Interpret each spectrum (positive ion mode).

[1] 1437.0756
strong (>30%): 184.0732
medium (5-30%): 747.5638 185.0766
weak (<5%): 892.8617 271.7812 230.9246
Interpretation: No annotation. It comes off at 11.3 min. Energy setting: 30.

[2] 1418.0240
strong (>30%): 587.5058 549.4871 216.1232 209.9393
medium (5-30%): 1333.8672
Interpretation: Unassigned. It comes off at 11.4 min. Energy setting: 30.

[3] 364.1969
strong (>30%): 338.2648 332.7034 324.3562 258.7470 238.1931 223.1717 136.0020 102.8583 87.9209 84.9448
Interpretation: No annotation. It comes off at 11.4 min. Energy setting: 30.

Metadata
Species: Caenorhabditis elegans
Instrument: Thermo Orbitrap ID-X Tribrid
Run details: genotype: wild type; time: day 1 adult; medium: NGM plates with OP50, 51 mM NaCl; material: whole worms (day 1 adults); method: positive mode lipidomics, C18; sample source: C.Elegans tissue
Title: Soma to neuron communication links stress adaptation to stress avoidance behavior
